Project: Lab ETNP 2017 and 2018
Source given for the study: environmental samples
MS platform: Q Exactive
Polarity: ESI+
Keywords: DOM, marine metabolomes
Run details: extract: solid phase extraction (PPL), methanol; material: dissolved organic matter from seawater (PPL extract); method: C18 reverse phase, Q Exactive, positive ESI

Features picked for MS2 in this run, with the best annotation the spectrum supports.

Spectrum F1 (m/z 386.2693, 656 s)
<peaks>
368.259: 100 "C24H34NO2+ (H2O lost)"
144.066: 63 "C6H10NO3+"
138.128: 46 "C9H16N+"
176.092: 42
208.170: 39 "C13H22NO+"
116.071: 36 "C5H10NO2+"
84.045: 22 "C4H6NO+"
196.170: 21 "C12H22NO+"
158.081: 21 "C7H12NO3+"
386.271: 18 "precursor"
</peaks>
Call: The ion is C24H36NO3+. (p = 0.97)

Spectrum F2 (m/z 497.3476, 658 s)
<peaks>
479.337: 100 "C28H47O6+ (H2O lost)"
125.060: 82 "C7H9O2+"
143.070: 47 "C7H11O3+"
95.086: 35 "C7H11+"
81.070: 31 "C6H9+"
133.101: 30 "C10H13+"
145.101: 29
109.101: 28 "C8H13+"
107.086: 28 "C8H11+"
121.101: 28 "C9H13+"
</peaks>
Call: The ion is C28H49O7+. (p = 0.98)

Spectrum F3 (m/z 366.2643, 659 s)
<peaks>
279.232: 100 "C18H31O2+ (C3H5NO2 lost)"
81.070: 40 "C6H9+"
165.127: 39 "C11H17O+"
95.049: 34 "C6H7O+"
107.086: 34 "C8H11+"
95.086: 31 "C7H11+"
83.086: 31 "C6H11+"
109.101: 21 "C8H13+"
135.080: 19 "C9H11O+"
261.221: 19 "C18H29O+"
</peaks>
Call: The ion is C21H36NO4+. (p = 1.00)

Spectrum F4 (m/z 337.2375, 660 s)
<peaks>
137.060: 100 "C8H9O2+"
305.211: 84 "C19H29O3+ (CH4O lost)"
323.221: 26 "C19H31O4+ (CH2 lost)"
277.216: 21 "C18H29O2+ (C2H4O2 lost)"
95.086: 18 "C7H11+"
81.070: 18 "C6H9+"
259.206: 16 "C18H27O+ (C2H6O3 lost)"
111.044: 13 "C6H7O2+"
121.101: 12 "C9H13+"
133.101: 11 "C10H13+"
</peaks>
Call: The ion is C20H33O4+. (p = 1.00)

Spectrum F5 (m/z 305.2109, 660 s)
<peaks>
137.060: 100 "C8H9O2+"
305.211: 74 "precursor"
95.086: 63 "C7H11+"
81.070: 60 "C6H9+"
109.101: 59 "C8H13+"
121.101: 49 "C9H13+"
107.086: 38 "C8H11+"
137.133: 36 "C10H17+"
133.101: 27 "C10H13+"
123.117: 26 "C9H15+"
</peaks>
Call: The ion is C19H29O3+. (p = 0.98) Possibly an in-source product of F4.

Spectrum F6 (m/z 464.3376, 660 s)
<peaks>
157.086: 100 "C8H13O3+"
125.060: 16 "C7H9O2+"
115.076: 13 "C6H11O2+"
183.102: 12 "C10H15O3+"
97.065: 11 "C6H9O+"
109.101: 9 "C8H13+"
81.070: 8 "C6H9+"
165.091: 7 "C10H13O2+"
119.085: 6 "C9H11+"
95.086: 6 "C7H11+"
</peaks>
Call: Likely formula C27H42O5 ([M+NH4]+, ion C27H46NO5+). (p = 0.99)

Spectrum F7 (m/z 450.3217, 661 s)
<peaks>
143.070: 100 "C7H11O3+"
83.049: 42 "C5H7O+"
135.117: 29 "C10H15+"
107.086: 22 "C8H11+"
109.102: 19 "C8H13+"
119.086: 19 "C9H11+"
175.149: 19 "C13H19+"
133.101: 17 "C10H13+"
81.070: 17 "C6H9+"
95.086: 17 "C7H11+"
</peaks>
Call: The ion is C26H44NO5+. (p = 1.00)

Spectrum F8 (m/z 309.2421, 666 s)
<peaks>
95.086: 100 "C7H11+"
153.127: 94
135.117: 64 "C10H15+"
291.232: 64 "C19H31O2+ (H2O lost)"
161.133: 61 "C12H17+"
81.070: 60 "C6H9+"
107.086: 51 "C8H11+"
137.132: 48 "C10H17+"
119.086: 46 "C9H11+"
93.070: 45 "C7H9+"
</peaks>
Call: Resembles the [M+H-H2O]+ spectrum of FA 18:2 (m/z 263.2369); the precursor differs by +CH2O2. Ion formula C19H33O3+. The scaffold is a hypothesis.
